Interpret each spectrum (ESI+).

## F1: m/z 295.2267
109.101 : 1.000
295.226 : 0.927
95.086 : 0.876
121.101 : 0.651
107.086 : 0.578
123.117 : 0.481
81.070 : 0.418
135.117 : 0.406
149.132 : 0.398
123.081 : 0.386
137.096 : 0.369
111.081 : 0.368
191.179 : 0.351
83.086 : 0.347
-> The ion is C18H31O3+. Confidence 1.00. Eluted at 10.0 min.
Peak assignments: 81.070 C6H9+; 83.086 C6H11+; 95.086 C7H11+; 107.086 C8H11+; 109.101 C8H13+; 111.081 C7H11O+; 149.132 C11H17+; 191.179 C14H23+; 295.226 C18H31O3+ (precursor)

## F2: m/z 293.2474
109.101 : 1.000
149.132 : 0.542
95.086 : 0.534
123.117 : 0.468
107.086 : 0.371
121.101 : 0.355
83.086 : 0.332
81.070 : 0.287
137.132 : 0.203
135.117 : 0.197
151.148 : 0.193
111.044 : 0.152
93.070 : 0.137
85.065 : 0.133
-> The ion is C19H33O2+. Confidence 1.00. Eluted at 9.9 min.
Peak assignments: 81.070 C6H9+; 83.086 C6H11+; 85.065 C5H9O+; 93.070 C7H9+; 95.086 C7H11+; 107.086 C8H11+; 109.101 C8H13+; 111.044 C6H7O2+; 137.132 C10H17+; 149.132 C11H17+; 151.148 C11H19+

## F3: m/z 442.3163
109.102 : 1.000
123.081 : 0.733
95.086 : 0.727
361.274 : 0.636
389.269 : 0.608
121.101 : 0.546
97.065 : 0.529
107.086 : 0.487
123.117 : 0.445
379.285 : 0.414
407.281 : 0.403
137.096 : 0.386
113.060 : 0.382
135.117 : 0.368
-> C24H44NO6+; most likely C24H40O6 as [M+NH4]+. No structure assigned. Confidence 0.82. Eluted at 9.9 min.
Peak assignments: 95.086 C7H11+; 97.065 C6H9O+; 107.086 C8H11+; 109.102 C8H13+; 113.060 C6H9O2+; 361.274 C23H37O3+ (loss of CH7NO3); 379.285 C23H39O4+ (loss of CH5NO2); 407.281 C24H39O5+ (loss of H2O + NH3)

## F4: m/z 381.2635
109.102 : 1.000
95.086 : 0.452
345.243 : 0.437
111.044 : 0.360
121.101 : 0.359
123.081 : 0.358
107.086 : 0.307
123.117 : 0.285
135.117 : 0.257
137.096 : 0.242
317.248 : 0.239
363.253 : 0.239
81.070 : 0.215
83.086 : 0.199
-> Level 3: related to the [M+H]+ ion of Muronic acid, C=C1C(=O)OC(CCCCCCCCCCCCCC(C)=O)C1C(=O)O, with +CH2 (+14.0157 Da). 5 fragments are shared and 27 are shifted. That gives C22H36O5 ([M+H]+). The link is tentative. Eluted at 10.0 min.
Peak assignments: 81.070 C6H9+; 83.086 C6H11+; 95.086 C7H11+; 107.086 C8H11+; 109.102 C8H13+; 317.248 C21H33O2+ (loss of CH2O2 + H2O); 345.243 C22H33O3+ (loss of 2 H2O); 363.253 C22H35O4+ (loss of H2O)

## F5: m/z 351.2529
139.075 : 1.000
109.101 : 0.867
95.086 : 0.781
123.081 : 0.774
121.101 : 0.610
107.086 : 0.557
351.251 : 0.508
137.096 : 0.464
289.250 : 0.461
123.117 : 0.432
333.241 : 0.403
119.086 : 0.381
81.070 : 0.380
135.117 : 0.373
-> Unassigned. Eluted at 9.9 min.

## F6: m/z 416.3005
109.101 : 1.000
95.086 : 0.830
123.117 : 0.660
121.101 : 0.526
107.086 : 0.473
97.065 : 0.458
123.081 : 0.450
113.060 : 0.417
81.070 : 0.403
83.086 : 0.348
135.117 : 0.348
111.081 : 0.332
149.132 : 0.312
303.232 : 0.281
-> The ion is C22H42NO6+. Confidence 1.00. Eluted at 10.0 min.
Peak assignments: 81.070 C6H9+; 83.086 C6H11+; 95.086 C7H11+; 97.065 C6H9O+; 107.086 C8H11+; 109.101 C8H13+; 111.081 C7H11O+; 113.060 C6H9O2+; 149.132 C11H17+

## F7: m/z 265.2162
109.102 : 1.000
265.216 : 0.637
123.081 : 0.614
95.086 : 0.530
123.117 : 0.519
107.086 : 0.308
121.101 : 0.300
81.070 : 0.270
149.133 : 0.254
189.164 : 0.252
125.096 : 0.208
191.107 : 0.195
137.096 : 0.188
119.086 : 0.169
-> The ion is C17H29O2+. Confidence 0.99. Eluted at 9.9 min.
Peak assignments: 81.070 C6H9+; 95.086 C7H11+; 107.086 C8H11+; 109.102 C8H13+; 119.086 C9H11+; 149.133 C11H17+; 189.164 C14H21+ (loss of C3H8O2); 265.216 C17H29O2+ (precursor)

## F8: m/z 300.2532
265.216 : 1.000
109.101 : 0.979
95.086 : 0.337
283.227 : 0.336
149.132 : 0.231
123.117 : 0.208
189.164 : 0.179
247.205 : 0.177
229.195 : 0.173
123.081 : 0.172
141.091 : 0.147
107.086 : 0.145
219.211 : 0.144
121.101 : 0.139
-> C17H34NO3+; most likely C17H30O3 as [M+NH4]+. No structure assigned. Confidence 0.91. Eluted at 10.0 min.
Peak assignments: 95.086 C7H11+; 107.086 C8H11+; 109.101 C8H13+; 141.091 C8H13O2+; 149.132 C11H17+; 189.164 C14H21+; 219.211 C16H27+ (loss of CH7NO3); 229.195 C17H25+ (loss of H9NO3); 247.205 C17H27O+ (loss of 2 H2O + NH3); 265.216 C17H29O2+ (loss of H2O + NH3)

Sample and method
Source given for the study: environmental samples
Instrument: Q Exactive
Study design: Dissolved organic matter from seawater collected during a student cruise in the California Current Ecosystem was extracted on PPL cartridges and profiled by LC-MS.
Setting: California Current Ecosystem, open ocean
Extract: solid-phase extraction, PPL cartridge
Material: seawater dissolved organic matter
Title: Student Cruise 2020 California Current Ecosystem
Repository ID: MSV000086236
